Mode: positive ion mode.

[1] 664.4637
strong (>30%): 277.2163 [C18H29O2+] 177.1124 [C8H17O4+] 133.0861 [C6H13O3+] 89.0603 [C4H9O2+] 57.0708 [C4H9+]
medium (5-30%): 664.4598 [precursor] 647.4367 [C34H63O11+ (NH3 lost)] 535.3112 [C26H47O11+] 321.2429 [C20H33O3+] 233.1901 [C16H25O+] 221.1380 [C10H21O5+] 175.0968 [C8H15O4+] 165.0912 [C10H13O2+] 147.0806 [C10H11O+] 135.0807 [C9H11O+] 131.0704 [C6H11O3+] 121.0651 [C8H9O+] 119.0858 [C9H11+] 118.0779 93.0705 [C7H9+] 91.0548 [C7H7+] 87.0447 [C4H7O2+] 71.0499 [C4H7O+]
weak (<5%): 303.2321 [C20H31O2+] 259.2059 [C18H27O+] 235.1330 [C14H19O3+] 211.1327 209.1173 [C12H17O3+] 191.1066 [C12H15O2+] 150.0672 149.0964 [C10H13O+] 119.0494 [C8H7O+] 107.0861 [C8H11+] 105.0706 95.0498 73.0656
Likely formula C34H62O11 ([M+NH4]+, ion C34H66NO11+). Estimated probability 0.99. Energy setting: 27.5.
Possible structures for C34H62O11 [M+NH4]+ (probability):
Oxtoxynol-10, CC(C)(C)CC(C)(C)c1ccc(OCCOCCOCCOCCOCCOCCOCCOCCOCCOCCO)cc1, p=48%
CCCCCCCCc1ccc(OCCOCCOCCOCCOCCOCCOCCOCCOCCOCCO)cc1, p=10%
none of these, p=42%

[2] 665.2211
strong (>30%): 665.2173 [precursor]
medium (5-30%): 605.1986 [C31H34NaO11+ (C2H4O2 lost)] 502.3257 441.1509 [C22H26NaO8+] 440.1445 [C22H25NaO8+•] 401.1197 [C19H22NaO8+] 131.0494 [C9H7O+]
weak (<5%): 635.2056 503.3353 481.1702 [C23H29O11+] 426.1281 425.1705 425.1230 [C23H21O8+] 371.1113 337.2364 247.0583 [C11H12NaO5+] 231.0632 [C11H12NaO4+] 219.0608 217.0477 [C10H10NaO4+] 205.0469 [C9H10NaO4+] 177.0524 176.0453 163.0762 103.0548 [C8H7+] 70.0658
Likely formula C33H38O13 ([M+Na]+, ion C33H38NaO13+). Likely class: Furanoid lignans. Estimated probability 0.93. Energy setting: 27.5.
Possible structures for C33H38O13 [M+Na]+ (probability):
HDPP-syringaresinol, COc1cc(C(=O)C(CO)Oc2c(OC)cc(C3OCC4C(c5cc(OC)c(O)c(OC)c5)OCC34)cc2OC)cc(OC)c1O (in silico), p=23%
none of these, p=77%

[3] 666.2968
strong (>30%): 175.1119 [C12H15O+]
medium (5-30%): 157.1013 [C12H13+] 133.0649 [C9H9O+]
weak (<5%): 119.0495 [C8H7O+] 91.0548 [C7H7+]
Ion formula probably C29H48NO16+. Estimated probability 0.51. Energy setting: 27.5.

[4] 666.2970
strong (>30%): 175.1118 [C12H15O+]
medium (5-30%): 157.1012 [C12H13+] 133.0649 [C9H9O+]
weak (<5%): 121.0651 119.0494 [C8H7O+] 91.0548 [C7H7+]
Ion formula probably C29H48NO16+. Estimated probability 0.51. Energy setting: 27.5.

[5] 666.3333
strong (>30%): 203.1796 [C15H23+] 147.1168 [C11H15+] 135.1169 [C10H15+] 133.1013 [C10H13+] 121.1014 [C9H13+] 119.0858 [C9H11+] 109.1016 [C8H13+] 107.0859 [C8H11+] 105.0703 [C8H9+] 95.0861 [C7H11+] 93.0705 [C7H9+] 81.0706 [C6H9+]
medium (5-30%): 231.0506 [C9H11O7+] 221.1900 [C15H25O+] 175.1481 [C13H19+] 161.1326 [C12H17+] 145.1013 [C11H13+] 145.0499 [C6H9O4+] 127.0393 [C6H7O3+] 123.1171 [C9H15+] 111.0810 [C7H11O+] 109.0289 [C6H5O2+] 105.0187 [C3H5O4+] 97.0289 [C5H5O2+] 95.0498 [C6H7O+] 91.0548 [C7H7+] 87.0084 [C3H3O3+] 85.0654 [C5H9O+] 85.0290 [C4H5O2+] 83.0862 [C6H11+] 81.0342 [C5H5O+] 79.0549 [C6H7+] 69.0707 [C5H9+] 69.0343 [C4H5O+] 67.0551 [C5H7+] 55.0551 [C4H7+]
Likely formula C30H48O15 ([M+NH4]+, ion C30H52NO15+). Estimated probability 0.97. Energy setting: 27.5.

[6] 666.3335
strong (>30%): 175.1482 [C13H19+] 119.0858 [C9H11+]
medium (5-30%): 277.0918 [C11H17O8+] 145.0496 [C6H9O4+] 133.1013 [C10H13+] 133.0497 [C5H9O4+] 127.0392 [C6H7O3+] 115.0393 [C5H7O3+] 107.0860 [C8H11+] 105.0703 [C8H9+] 95.0861 [C7H11+] 91.0548 [C7H7+] 85.0291 [C4H5O2+] 81.0706 [C6H9+] 71.0500 [C4H7O+] 69.0707 [C5H9+]
weak (<5%): 163.0602 147.1169 [C11H15+] 121.1015 [C9H13+] 97.0289 [C5H5O2+] 93.0705 83.0862 81.0342 69.0343 [C4H5O+] 55.0551 [C4H7+]
Likely formula C30H48O15 ([M+NH4]+, ion C30H52NO15+). Estimated probability 0.99. Energy setting: 27.5.

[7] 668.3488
strong (>30%): 277.0917 [C11H17O8+] 213.1848 [C13H25O2+] 177.1637 [C13H21+] 121.1014 [C9H13+] 115.0393 [C5H7O3+] 85.0290 [C4H5O2+]
medium (5-30%): 259.0811 [C11H15O7+] 195.1744 [C13H23O+] 163.0600 [C6H11O5+] 145.0495 [C6H9O4+] 135.1169 [C10H15+] 133.0496 [C5H9O4+] 127.0391 [C6H7O3+] 109.1015 [C8H13+] 109.0287 [C6H5O2+] 107.0859 [C8H11+] 99.0809 [C6H11O+] 97.0289 [C5H5O2+] 95.0860 [C7H11+] 93.0704 [C7H9+] 87.0446 [C4H7O2+] 83.0861 [C6H11+] 81.0706 [C6H9+] 81.0341 [C5H5O+] 69.0707 [C5H9+] 69.0343 [C4H5O+]
weak (<5%): 149.1326 137.1322 [C10H17+] 111.0809 105.0701 97.1016 79.0548 [C6H7+] 55.0551 [C4H7+]
Likely formula C30H50O15 ([M+NH4]+, ion C30H54NO15+). Estimated probability 0.99. Energy setting: 27.5.

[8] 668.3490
strong (>30%): 277.0920 [C11H17O8+] 177.1640 [C13H21+] 133.0497 [C5H9O4+] 127.0392 [C6H7O3+] 121.1015 [C9H13+] 115.0394 [C5H7O3+] 85.0291 [C4H5O2+]
medium (5-30%): 259.0810 [C11H15O7+] 213.1850 [C13H25O2+] 195.1745 [C13H23O+] 163.0600 [C6H11O5+] 145.0496 [C6H9O4+] 137.1332 [C10H17+] 135.1170 [C10H15+] 109.1018 [C8H13+] 109.0288 [C6H5O2+] 107.0861 [C8H11+] 99.0811 [C6H11O+] 97.0289 [C5H5O2+] 95.0861 [C7H11+] 93.0705 [C7H9+] 87.0447 [C4H7O2+] 83.0862 [C6H11+] 81.0707 [C6H9+] 81.0343 [C5H5O+] 69.0707 [C5H9+] 69.0343 [C4H5O+]
weak (<5%): 178.1675 123.1174 [C9H15+] 105.0703 97.1019 91.0547 73.0292 [C3H5O2+] 61.0293 [C2H5O2+] 57.0344 55.0551 [C4H7+]
Likely formula C30H50O15 ([M+NH4]+, ion C30H54NO15+). Estimated probability 0.99. Energy setting: 27.5.

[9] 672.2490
strong (>30%): 269.1173 [C17H17O3+] 245.1173 [C15H17O3+] 151.0754 [C9H11O2+] 121.0650 [C8H9O+]
medium (5-30%): 457.1496 353.1384 [C21H21O5+] 335.1275 [C21H19O4+] 311.1277 [C19H19O4+] 175.0755 [C11H11O2+] 127.0392 [C6H7O3+] 107.0496 [C7H7O+] 105.0186 [C3H5O4+] 103.0546 [C8H7+] 97.0289 [C5H5O2+] 93.0705 [C7H9+] 91.0548 [C7H7+] 87.0083 [C3H3O3+] 85.0291 [C4H5O2+] 69.0343 [C4H5O+]
weak (<5%): 287.1277 145.0496 133.0649 123.0807 109.0287 [C6H5O2+] 105.0704 81.0342
Likely formula C30H38O16 ([M+NH4]+, ion C30H42NO16+). Likely class: Stilbenes. Estimated probability 0.99. Energy setting: 27.5.

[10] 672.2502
strong (>30%): 245.1175 [C15H17O3+] 127.0391 [C6H7O3+] 105.0703 [C8H9+] 85.0291 [C4H5O2+]
medium (5-30%): 457.1501 335.1288 [C21H19O4+] 311.1275 [C19H19O4+] 269.1178 [C17H17O3+] 231.0501 [C9H11O7+] 167.0703 [C9H11O3+] 159.0295 [C6H7O5+] 145.0496 [C6H9O4+] 109.0289 [C6H5O2+] 105.0187 [C3H5O4+] 99.0446 [C5H7O2+] 97.0289 [C5H5O2+] 91.0548 [C7H7+] 87.0083 [C3H3O3+] 81.0342 [C5H5O+] 69.0343 [C4H5O+] 55.0187 [C3H3O+]
weak (<5%): 353.1373 [C21H21O5+] 249.0607 [C9H13O8+] 246.1210 227.1071 213.0390 189.0394 121.0649 [C8H9O+] 117.0187 79.0550 [C6H7+] 73.0292 [C3H5O2+] 71.0498 [C4H7O+] 61.0293 57.0343 [C3H5O+] 53.0395 [C4H5+]
Likely formula C30H38O16 ([M+NH4]+, ion C30H42NO16+). Estimated probability 0.99. Energy setting: 27.5.

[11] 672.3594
strong (>30%): 475.2690 [C27H39O7+] 283.1540 [C15H23O5+] 267.1590 [C15H23O4+] 91.0548 [C7H7+]
medium (5-30%): 476.2710 457.2580 193.1227 [C12H17O2+] 175.1120 [C12H15O+] 163.1124 [C11H15O+] 157.1012 [C12H13+] 147.1169 [C11H15+] 145.1012 [C11H13+] 133.1014 [C10H13+] 131.0859 [C10H11+] 129.0702 [C10H9+] 121.1014 [C9H13+] 119.0857 [C9H11+] 107.0859 [C8H11+] 107.0493 [C7H7O+] 105.0703 [C8H9+] 95.0861 [C7H11+] 95.0496 [C6H7O+] 93.0705 [C7H9+] 83.0863 [C6H11+] 83.0498 [C5H7O+] 81.0706 [C6H9+] 81.0342 [C5H5O+] 79.0549 [C6H7+] 69.0707 [C5H9+] 67.0551 [C5H7+] 57.0344 [C3H5O+] 55.0552 [C4H7+]
weak (<5%): 135.1168 [C10H15+] 123.0808 109.0653 [C7H9O+] 83.0135 [C4H3O2+]
Likely formula C33H50O13 ([M+NH4]+, ion C33H54NO13+). Estimated probability 0.93. Energy setting: 27.5.

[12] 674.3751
strong (>30%): 477.2849 [C27H41O7+] 459.2741 267.1592 [C15H23O4+] 193.1225 [C12H17O2+] 95.0497 [C6H7O+] 81.0342 [C5H5O+]
medium (5-30%): 433.2581 [C25H37O6+] 385.2379 367.2263 [C24H31O3+] 285.1697 [C15H25O5+] 211.1328 [C12H19O3+] 175.1119 [C12H15O+] 157.1014 [C12H13+] 149.0961 [C10H13O+] 147.1169 [C11H15+] 133.1013 [C10H13+] 131.0856 [C10H11+] 129.0701 [C10H9+] 121.1015 [C9H13+] 119.0859 [C9H11+] 111.0809 [C7H11O+] 107.0859 [C8H11+] 107.0497 [C7H7O+] 105.0703 [C8H9+] 97.0288 [C5H5O2+] 95.0861 [C7H11+] 93.0705 [C7H9+] 91.0548 [C7H7+] 85.0291 [C4H5O2+] 83.0862 [C6H11+] 83.0499 [C5H7O+] 81.0706 [C6H9+] 79.0550 [C6H7+] 67.0551 [C5H7+] 57.0344 [C3H5O+] 55.0551 [C4H7+]
Likely formula C33H52O13 ([M+NH4]+, ion C33H56NO13+). Estimated probability 0.91. Energy setting: 27.5.

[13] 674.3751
strong (>30%): 477.2847 [C27H41O7+] 459.2744 267.1591 [C15H23O4+] 193.1225 [C12H17O2+] 81.0342 [C5H5O+] 59.0500 [C3H7O+]
medium (5-30%): 385.2362 385.0914 285.1698 [C15H25O5+] 211.1331 [C12H19O3+] 193.0500 [C10H9O4+] 175.1121 [C12H15O+] 157.1012 [C12H13+] 149.0961 [C10H13O+] 147.1167 [C11H15+] 133.1014 [C10H13+] 131.0856 [C10H11+] 129.0697 [C10H9+] 121.1011 [C9H13+] 119.0857 [C9H11+] 117.0913 [C6H13O2+] 111.0808 [C7H11O+] 107.0497 [C7H7O+] 105.0704 [C8H9+] 95.0860 [C7H11+] 95.0497 [C6H7O+] 93.0704 [C7H9+] 91.0548 [C7H7+] 85.0291 [C4H5O2+] 83.0862 [C6H11+] 83.0497 [C5H7O+] 81.0706 [C6H9+] 79.0550 [C6H7+] 67.0550 [C5H7+] 57.0344 [C3H5O+] 55.0551 [C4H7+]
Likely formula C33H52O13 ([M+NH4]+, ion C33H56NO13+). Estimated probability 0.90. Energy setting: 27.5.

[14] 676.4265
strong (>30%): 267.1591 [C15H23O4+] 229.1434 [C12H21O4+] 193.1224 [C12H17O2+] 109.1016 [C8H13+] 95.0497 [C6H7O+] 91.0549 [C7H7+] 81.0705 [C6H9+] 81.0342 [C5H5O+] 67.0551 [C5H7+] 55.0551 [C4H7+]
medium (5-30%): 476.2731 458.2666 421.2585 399.2377 [C21H35O7+] 227.1272 [C12H19O4+] 175.1118 [C12H15O+] 173.1173 [C9H17O3+] 163.1117 [C11H15O+] 157.1009 [C12H13+] 147.1169 [C11H15+] 131.0857 [C10H11+] 129.0699 [C10H9+] 125.0963 [C8H13O+] 121.1015 [C9H13+] 119.0862 [C9H11+] 107.0860 [C8H11+] 107.0494 [C7H7O+] 105.0704 [C8H9+] 97.1017 [C7H13+] 95.0860 [C7H11+] 93.0705 [C7H9+] 83.0862 [C6H11+] 83.0498 [C5H7O+] 79.0549 [C6H7+] 69.0706 [C5H9+] 57.0343 [C3H5O+]
Likely formula C34H58O12 ([M+NH4]+, ion C34H62NO12+). Estimated probability 0.93. Energy setting: 27.5.

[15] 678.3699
strong (>30%): 481.2797 [C26H41O8+] 405.2145 253.1435 [C14H21O4+] 211.1329 [C12H19O3+] 133.1014 [C10H13+] 109.1016 [C8H13+] 81.0706 [C6H9+]
medium (5-30%): 463.2685 445.2584 285.1699 [C15H25O5+] 271.1541 [C14H23O5+] 267.1594 [C15H23O4+] 193.1225 [C12H17O2+] 175.1120 [C12H15O+] 153.0185 [C7H5O4+] 151.1118 [C10H15O+] 147.1168 [C11H15+] 123.1173 [C9H15+] 119.0859 [C9H11+] 107.0860 [C8H11+] 105.0703 [C8H9+] 97.0654 [C6H9O+] 95.0862 [C7H11+] 95.0497 [C6H7O+] 93.0705 [C7H9+] 91.0548 [C7H7+] 85.0290 [C4H5O2+] 83.0862 [C6H11+] 83.0736 83.0498 [C5H7O+] 81.0342 [C5H5O+] 79.0549 [C6H7+] 69.0708 [C5H9+] 67.0551 [C5H7+] 57.0344 [C3H5O+] 55.0551 [C4H7+]
Likely formula C32H52O14 ([M+NH4]+, ion C32H56NO14+). Estimated probability 0.97. Energy setting: 27.5.

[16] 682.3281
strong (>30%): 209.1537 [C13H21O2+] 191.1432 [C13H19O+] 173.1325 [C13H17+] 133.1013 [C10H13+] 127.0392 [C6H7O3+] 115.0394 [C5H7O3+] 109.1015 [C8H13+] 95.0497 [C6H7O+] 85.0290 [C4H5O2+]
medium (5-30%): 277.0914 [C11H17O8+] 227.1644 [C13H23O3+] 189.0909 [C12H13O2+] 175.1483 [C13H19+] 153.0910 [C9H13O2+] 149.1327 [C11H17+] 147.1170 [C11H15+] 145.1016 [C11H13+] 145.0496 [C6H9O4+] 135.1171 [C10H15+] 135.0807 [C9H11O+] 133.0497 [C5H9O4+] 131.0856 [C10H11+] 121.1015 [C9H13+] 119.0858 [C9H11+] 109.0652 [C7H9O+] 107.0859 [C8H11+] 105.0702 [C8H9+] 99.0446 [C5H7O2+] 97.0289 [C5H5O2+] 95.0861 [C7H11+] 93.0704 [C7H9+] 87.0449 [C4H7O2+] 83.0499 [C5H7O+] 81.0706 [C6H9+] 69.0343 [C4H5O+] 67.0551 [C5H7+]
Likely formula C30H48O16 ([M+NH4]+, ion C30H52NO16+). Estimated probability 0.99. Energy setting: 27.5.

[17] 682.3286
strong (>30%): 279.1789 278.1755 [C16H24NO3+] 209.1538 [C13H21O2+] 191.1432 [C13H19O+]
medium (5-30%): 279.2142 278.2111 [C17H28NO2+] 277.0923 [C11H17O8+] 250.1803 [C15H24NO2+] 227.1644 [C13H23O3+] 175.1483 [C13H19+] 173.1326 [C13H17+] 153.0910 [C9H13O2+] 149.1328 [C11H17+] 147.1166 [C11H15+] 145.0496 [C6H9O4+] 135.1169 [C10H15+] 133.1013 [C10H13+] 133.0498 [C5H9O4+] 131.0858 [C10H11+] 127.0392 [C6H7O3+] 121.1016 [C9H13+] 119.0856 [C9H11+] 115.0394 [C5H7O3+] 109.1016 [C8H13+] 109.0653 [C7H9O+] 107.0861 [C8H11+] 105.0704 [C8H9+] 97.0290 [C5H5O2+] 95.0498 [C6H7O+] 93.0704 [C7H9+] 87.0447 [C4H7O2+] 85.0291 [C4H5O2+] 83.0498 [C5H7O+] 81.0707 [C6H9+] 81.0342 [C5H5O+] 69.0343 [C4H5O+]
Composition C30H52NO16+; not identified further. Estimated probability 0.99. Energy setting: 27.5.

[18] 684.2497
strong (>30%): 265.1071 [C14H17O5+] 217.0859 [C13H13O3+] 205.0860 [C12H13O3+] 190.0624 [C11H10O3+•] 173.0598 [C11H9O2+] 167.0704 [C9H11O3+] 145.0648 [C10H9O+]
medium (5-30%): 401.1594 [C22H25O7+] 383.1492 [C22H23O6+] 330.1097 [C18H18O6+•] 315.0865 [C17H15O6+] 247.0968 [C14H15O4+] 235.0963 [C13H15O4+] 219.1020 [C13H15O3+] 203.0697 [C12H11O3+] 189.0910 [C12H13O2+] 187.0752 [C12H11O2+] 159.0807 [C11H11O+] 159.0292 [C6H7O5+] 156.0566 145.0499 [C6H9O4+] 127.0392 [C6H7O3+] 121.0652 [C8H9O+] 117.0702 [C9H9+] 109.0287 [C6H5O2+] 107.0496 [C7H7O+] 105.0187 [C3H5O4+] 99.0445 [C5H7O2+] 97.0290 [C5H5O2+] 87.0083 [C3H3O3+] 85.0290 [C4H5O2+] 81.0342 [C5H5O+] 69.0343 [C4H5O+]
weak (<5%): 155.0603 115.0546 [C9H7+] 71.0499 [C4H7O+]
Likely formula C31H38O16 ([M+NH4]+, ion C31H42NO16+). Likely class: Lignan glycosides. Estimated probability 0.99. Energy setting: 27.5.
Possible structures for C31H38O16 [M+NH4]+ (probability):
COc1cc(C2OCC3C(c4cc(OC)c(OC5OC(COC(=O)CC(=O)O)C(O)C(O)C5O)c(OC)c4)OCC23)cc(OC)c1O (in silico), p=21%
none of these, p=79%

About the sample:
Species named by the depositors: Stemona japonica
Acquired on: Q Exactive
Study: Reference metabolome of Stemona japonica, several tissues, redundant spectra removed
